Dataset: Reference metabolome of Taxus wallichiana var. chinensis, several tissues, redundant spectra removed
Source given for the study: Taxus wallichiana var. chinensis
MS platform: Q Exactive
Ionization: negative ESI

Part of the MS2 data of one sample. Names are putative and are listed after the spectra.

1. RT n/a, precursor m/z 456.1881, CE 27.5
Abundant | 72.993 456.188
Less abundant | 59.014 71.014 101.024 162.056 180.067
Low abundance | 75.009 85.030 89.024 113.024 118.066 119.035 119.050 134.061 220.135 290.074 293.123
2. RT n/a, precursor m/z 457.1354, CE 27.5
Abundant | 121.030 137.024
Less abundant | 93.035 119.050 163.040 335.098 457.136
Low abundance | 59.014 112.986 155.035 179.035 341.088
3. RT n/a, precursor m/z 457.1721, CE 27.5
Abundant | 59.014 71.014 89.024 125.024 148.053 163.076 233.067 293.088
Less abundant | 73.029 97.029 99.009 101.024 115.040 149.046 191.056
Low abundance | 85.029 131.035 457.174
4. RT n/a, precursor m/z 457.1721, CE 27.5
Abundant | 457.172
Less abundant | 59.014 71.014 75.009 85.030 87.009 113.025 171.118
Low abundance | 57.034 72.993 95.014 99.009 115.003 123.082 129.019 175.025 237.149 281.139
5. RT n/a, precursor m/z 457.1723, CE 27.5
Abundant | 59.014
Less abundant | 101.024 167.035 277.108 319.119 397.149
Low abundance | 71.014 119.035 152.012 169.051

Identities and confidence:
1 (456.1881): C21H30NO10-; most likely C21H31NO10 as [M-H]-. No structure assigned.
Peak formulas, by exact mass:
- m/z 59.014 C2H3O2-
- m/z 71.014 C3H3O2-
- m/z 72.993 C2HO3-
- m/z 85.030 C4H5O2-
- m/z 89.024 C3H5O3-
- m/z 101.024 C4H5O3-
- m/z 113.024 C5H5O3-
- m/z 118.066 C8H8N-
- m/z 119.035 C4H7O4-
- m/z 119.050 C8H7O-
- m/z 134.061 C8H8NO-
- m/z 162.056 C9H8NO2-
- m/z 180.067 C9H10NO3-
- m/z 220.135 C13H18NO2-
- m/z 456.188 C21H30NO10- precursor
2 (457.1354): C20H25O12-; most likely C20H26O12 as [M-H]-. No structure assigned. Class: Organooxygen compounds.
Peak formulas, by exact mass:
- m/z 59.014 C2H3O2-
- m/z 93.035 C6H5O-
- m/z 119.050 C8H7O-
- m/z 121.030 C7H5O2-
- m/z 137.024 C7H5O3-
- m/z 155.035 C7H7O4-
- m/z 163.040 C9H7O3-
- m/z 179.035 C9H7O4-
- m/z 335.098 C13H19O10-
- m/z 341.088 C15H17O9-
- m/z 457.136 C20H25O12- precursor
3 (457.1721): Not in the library, but it fragments like Phenyl 6-O-[(2R,3R,4R)-3,4-dihydroxy-4-(hydroxymethyl)tetrahydro-2-furanyl]-beta-D-glucopyranoside (OCC1(O)COC(OCC2OC(Oc3ccccc3)C(O)C(O)C2O)C1O) offset by +70.0419 = +C4H6O. So [M-H]- of C21H30O11. The formula is firmer than the structure.
Peak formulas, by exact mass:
- m/z 59.014 C2H3O2-
- m/z 71.014 C3H3O2-
- m/z 73.029 C3H5O2-
- m/z 85.029 C4H5O2-
- m/z 89.024 C3H5O3-
- m/z 97.029 C5H5O2-
- m/z 99.009 C4H3O3-
- m/z 101.024 C4H5O3-
- m/z 115.040 C5H7O3-
- m/z 125.024 C6H5O3-
- m/z 131.035 C5H7O4-
- m/z 149.046 C5H9O5-
- m/z 163.076 C10H11O2-
- m/z 191.056 C7H11O6-
- m/z 233.067 C9H13O7-
- m/z 293.088 C11H17O9-
- m/z 457.174 C21H29O11- precursor
4 (457.1721): The ion is C21H29O11-.
Peak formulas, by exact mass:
- m/z 57.034 C3H5O-
- m/z 59.014 C2H3O2-
- m/z 71.014 C3H3O2-
- m/z 72.993 C2HO3-
- m/z 75.009 C2H3O3-
- m/z 85.030 C4H5O2-
- m/z 87.009 C3H3O3-
- m/z 95.014 C5H3O2-
- m/z 99.009 C4H3O3-
- m/z 113.025 C5H5O3-
- m/z 115.003 C4H3O4-
- m/z 123.082 C8H11O-
- m/z 129.019 C5H5O4-
- m/z 171.118 C13H15-
- m/z 175.025 C6H7O6-
- m/z 281.139 C15H21O5-
- m/z 457.172 C21H29O11- precursor
5 (457.1723): The ion is C21H29O11-.
Peak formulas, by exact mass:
- m/z 59.014 C2H3O2-
- m/z 71.014 C3H3O2-
- m/z 101.024 C4H5O3-
- m/z 119.035 C4H7O4-
- m/z 167.035 C8H7O4-
- m/z 277.108 C15H17O5-
- m/z 319.119 C17H19O6-
